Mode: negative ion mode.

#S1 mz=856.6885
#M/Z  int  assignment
90.0771  0.05
101.0245  0.09  C4H5O3-
113.0246  0.06  C5H5O3-
119.0352  0.05  C4H7O4-
202.0788  0.05
390.3741  0.18  C26H48NO-
600.6098  0.05  C41H78NO-
648.6305  0.32  C42H82NO3-
810.6836  1.00  C48H92NO8-
811.6859  0.12
ID: Ion formula C49H94NO10-; adduct and structure open. Class: Sphingolipids. (p = 1.00).

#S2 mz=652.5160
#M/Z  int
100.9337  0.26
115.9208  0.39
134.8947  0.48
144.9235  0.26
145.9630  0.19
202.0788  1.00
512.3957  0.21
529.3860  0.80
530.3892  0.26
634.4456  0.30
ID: Unknown.

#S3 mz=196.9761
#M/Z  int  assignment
71.0140  0.21  C3H3O2-
79.9574  0.11
80.9653  1.00  HO3S-
94.9809  0.11  CH3O3S-
99.0089  0.12  C4H3O3-
122.9760  0.56  C2H3O4S-
134.9760  0.39  C3H3O4S-
152.9867  0.09  C3H5O5S-
178.9657  0.26  C4H3O6S-
196.9763  0.35  C4H5O7S- precursor
ID: C4H5O7S-; most likely C4H6O7S as [M-H]-. No structure assigned. (p = 0.99).
Chance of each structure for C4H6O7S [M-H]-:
- Sulfosuccinic acid, O=C(O)CC(C(=O)O)S(=O)(=O)O (7%)
- O=C(O)C(=O)C(O)CS(=O)(=O)O (in silico) (6%)
- something else (87%)

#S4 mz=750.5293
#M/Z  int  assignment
199.1705  0.39  C12H23O2-
202.0788  0.07
227.2017  0.29  C14H27O2-
255.2331  0.12  C16H31O2-
283.2644  0.15  C18H35O2-
690.5083  1.00  C37H73NO8P-
691.5142  0.09
750.5301  0.69  C39H77NO10P- precursor
ID: PC 30:0, C38H76NO8P, [M+HCOO]-; phosphatidylcholine by its class-specific fragments.

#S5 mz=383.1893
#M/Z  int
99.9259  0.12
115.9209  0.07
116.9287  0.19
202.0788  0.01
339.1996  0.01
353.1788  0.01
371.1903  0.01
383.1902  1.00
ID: No confident match or formula.

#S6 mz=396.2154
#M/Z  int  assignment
78.9591  0.03
140.0119  0.02
196.0381  0.09  C5H11NO5P-
199.1707  1.00  C12H23O2-
202.0788  0.02
396.2162  0.92  C17H35NO7P- precursor
ID: Level 3: LPE 12:0 | C17H36NO7P | [M-H]-.

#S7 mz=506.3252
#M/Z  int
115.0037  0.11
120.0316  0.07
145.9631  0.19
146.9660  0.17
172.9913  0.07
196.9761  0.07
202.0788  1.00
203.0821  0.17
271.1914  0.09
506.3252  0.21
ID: No confident match or formula.

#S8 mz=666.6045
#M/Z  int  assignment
202.0788  0.14
390.3736  0.13  C26H48NO-
620.5985  1.00  C40H78NO3-
621.6026  0.08
666.6039  0.71  C41H80NO5- precursor
ID: Ion formula C41H80NO5-; adduct and structure open. Class: Sphingolipids. (p = 0.98).

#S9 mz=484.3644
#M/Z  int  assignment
99.9258  0.23
438.3587  1.00  C26H48NO4-
484.3639  0.16  C27H50NO6- precursor
ID: Ion formula C27H50NO6-; adduct and structure open. (p = 0.96).

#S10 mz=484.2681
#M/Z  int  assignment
78.9590  0.14  O3P-
152.9958  0.04
168.0429  0.03
199.1703  0.98  C12H23O2-
200.1734  0.02
202.0788  0.17
203.0815  0.03
224.0694  0.07  C7H15NO5P-
424.2469  1.00  C19H39NO7P-
425.2505  0.02
ID: Lipid: LPC 12:0 (C20H42NO7P, [M+HCOO]-).

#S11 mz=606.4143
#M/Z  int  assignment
140.0119  0.03
171.1390  0.06  C10H19O2-
199.1703  0.76  C12H23O2-
202.0788  0.07
227.2016  0.32  C14H27O2-
255.2326  0.02
424.2464  0.03  C19H39NO7P-
606.4140  1.00  C31H61NO8P- precursor
ID: Lipid: PE 12:0_14:0 (C31H62NO8P, [M-H]-). The spectrum gives chain length, not branching or attachment site.

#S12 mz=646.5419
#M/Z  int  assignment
202.0788  0.14
203.0826  0.02
293.2843  0.02
310.3109  0.03
336.3272  0.09  C22H42NO-
352.3214  0.03
600.5358  1.00  C39H70NO3-
601.5383  0.08
646.5414  0.53  C40H72NO5- precursor
ID: Best ion formula, uncertain: C40H72NO5-. (p = 0.79).

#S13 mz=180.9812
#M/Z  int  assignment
80.9652  0.29  HO3S-
99.0088  0.26  C4H3O3-
101.0244  0.09  C4H5O3-
180.9813  1.00  C4H5O6S- precursor
ID: Ion formula C4H5O6S-; adduct and structure open. (p = 1.00).

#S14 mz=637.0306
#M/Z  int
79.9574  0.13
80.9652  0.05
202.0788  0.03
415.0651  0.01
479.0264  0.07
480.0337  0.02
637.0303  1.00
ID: Unassigned.

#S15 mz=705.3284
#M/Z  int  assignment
202.0788  0.13
227.1076  0.18  C15H15O2-
511.2487  0.11  C33H35O5-
585.2856  0.81  C36H41O7-
659.3226  1.00  C39H47O9-
660.3251  0.07
705.3274  0.40  C40H49O11- precursor
ID: Ion formula C40H49O11-; adduct and structure open. Class: Benzene and substituted derivatives. (p = 0.96).

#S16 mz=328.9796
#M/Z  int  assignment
108.0217  0.14  C6H4O2-•
171.9835  0.28  C6H4O4S-•
249.0227  0.89  C12H9O4S-
328.9796  1.00  C12H9O7S2- precursor
ID: C12H9O7S2-; most likely C12H10O7S2 as [M-H]-. No structure assigned. (p = 1.00).
Chance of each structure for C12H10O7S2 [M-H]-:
- 4-(4-sulfophenoxy)benzenesulfonic acid, O=S(=O)(O)c1ccc(Oc2ccc(S(=O)(=O)O)cc2)cc1 (46%)
- something else (54%)

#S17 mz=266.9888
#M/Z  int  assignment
79.9573  0.02
108.0216  0.04  C6H4O2-•
155.9887  0.02  C6H4O3S-•
202.0788  0.03
266.9887  1.00  C12H8ClO3S- precursor
ID: C12H8ClO3S-; most likely C12H9ClO3S as [M-H]-. No structure assigned. Class: Benzene and substituted derivatives. (p = 0.99).
Chance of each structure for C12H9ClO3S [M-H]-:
- 4-(4-chlorophenyl)sulfonylphenol, O=S(=O)(c1ccc(O)cc1)c1ccc(Cl)cc1 (16%)
- 2-(4-chlorophenyl)sulfonylphenol, O=S(=O)(c1ccc(Cl)cc1)c1ccccc1O (in silico) (4%)
- something else (80%)

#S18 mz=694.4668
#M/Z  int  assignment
78.9591  0.11  O3P-
168.0430  0.03
171.1391  0.12  C10H19O2-
199.1703  1.00  C12H23O2-
202.0788  0.14
227.2016  0.38  C14H27O2-
255.2338  0.05  C16H31O2-
452.2786  0.04
634.4454  0.94  C33H65NO8P-
635.4501  0.05
ID: phosphatidylcholine; PC 12:0_14:0; C34H68NO8P; [M+HCOO]-.

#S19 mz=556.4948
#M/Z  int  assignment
202.0788  0.14
252.2333  0.12  C16H30NO-
510.4890  1.00  C32H64NO3-
556.4946  0.54  C33H66NO5- precursor
ID: Ion formula C33H66NO5-; adduct and structure open. Class: Sphingolipids. (p = 0.97).

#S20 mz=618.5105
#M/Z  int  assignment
202.0788  0.20
308.2963  0.09  C20H38NO-
572.5048  1.00  C37H66NO3-
573.5036  0.05
618.5102  0.48  C38H68NO5- precursor
ID: Ion formula C38H68NO5-; adduct and structure open. (p = 0.92).

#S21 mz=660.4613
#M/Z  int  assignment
78.9591  0.11  O3P-
140.0118  0.06  C2H7NO4P-
196.0383  0.03
199.1705  1.00  C12H23O2-
202.0788  0.10
227.2018  0.05  C14H27O2-
253.2175  0.04  C16H29O2-
281.2488  0.45  C18H33O2-
478.2947  0.04  C23H45NO7P-
660.4615  0.46  C35H67NO8P- precursor
ID: [M-H]- of PE 12:0_18:1, C35H68NO8P (rule-based lipid annotation). Double-bond positions are not determined.

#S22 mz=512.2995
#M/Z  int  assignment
78.9591  0.18  O3P-
202.0788  0.15
224.0697  0.06  C7H15NO5P-
227.2018  1.00  C14H27O2-
452.2784  0.99  C21H43NO7P-
ID: Lipid: LPC 14:0 (C22H46NO7P, [M+HCOO]-).

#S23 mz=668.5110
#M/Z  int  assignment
202.0788  0.29
282.2802  0.80  C18H36NO-
308.2961  0.29  C20H38NO-
324.2910  0.59  C20H38NO2-
362.3426  0.29  C24H44NO-
410.3635  0.24  C25H48NO3-
438.3592  0.33  C26H48NO4-
504.4060  0.37  C31H54NO4-
604.4960  0.25  C37H66NO5-
622.5052  1.00  C37H68NO6-
ID: Ion formula C38H70NO8-; adduct and structure open. (p = 0.93).

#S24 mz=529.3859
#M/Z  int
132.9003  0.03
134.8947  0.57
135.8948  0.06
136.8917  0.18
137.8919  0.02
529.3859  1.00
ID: No annotation.

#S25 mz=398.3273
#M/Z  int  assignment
74.0248  0.46  C2H4NO2-
104.0354  0.12  C3H6NO3-
202.0788  0.08
293.2852  0.13  C20H37O-
322.3113  0.05  C21H40NO-
336.3278  0.20  C22H42NO-
350.3065  0.09  C22H40NO2-
368.3172  0.25  C22H42NO3-
398.3279  1.00  C23H44NO4- precursor
ID: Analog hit: FA 18:1 amide of serine | [M-H]- | delta +30.0470 | +C2H6. Likely C23H45NO4, observed as [M-H]-. The scaffold is a hypothesis. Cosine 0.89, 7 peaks.

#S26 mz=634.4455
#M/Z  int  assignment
199.1706  0.73  C12H23O2-
202.0788  0.05
227.2018  0.24  C14H27O2-
255.2331  0.08  C16H31O2-
634.4458  1.00  C33H65NO8P- precursor
ID: C33H65NO8P-; most likely C33H66NO8P as [M-H]-. No structure assigned. Class: Glycerophospholipids. (p = 0.99).

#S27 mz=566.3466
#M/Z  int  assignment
202.0788  0.07
281.2486  0.97  C18H33O2-
506.3250  1.00  C25H49NO7P-
507.3326  0.04
566.3461  0.44  C27H53NO9P- precursor
ID: C27H53NO9P-; most likely C26H52NO7P as [M+HCOO]-. No structure assigned. Class: Glycerophospholipids. (p = 0.98).

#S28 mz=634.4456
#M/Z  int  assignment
78.9591  0.17  O3P-
140.0120  0.08  C2H7NO4P-
199.1705  0.84  C12H23O2-
202.0788  0.06
227.2019  1.00  C14H27O2-
255.2331  0.26  C16H31O2-
634.4457  0.57  C33H65NO8P- precursor
ID: [M-H]- of PE 14:0_14:0, C33H66NO8P (rule-based lipid annotation). The spectrum gives chain length, not branching or attachment site.

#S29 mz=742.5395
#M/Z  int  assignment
199.1702  0.22  C12H23O2-
227.2013  0.06  C14H27O2-
281.2485  1.00  C18H33O2-
606.4137  0.16  C31H61NO8P-
674.4050  0.11
742.5430  0.99  C41H77NO8P- precursor
ID: Lipid PE 36:2 (C41H78NO8P, [M-H]-); chains and positions are not fixed. (p = 0.92).
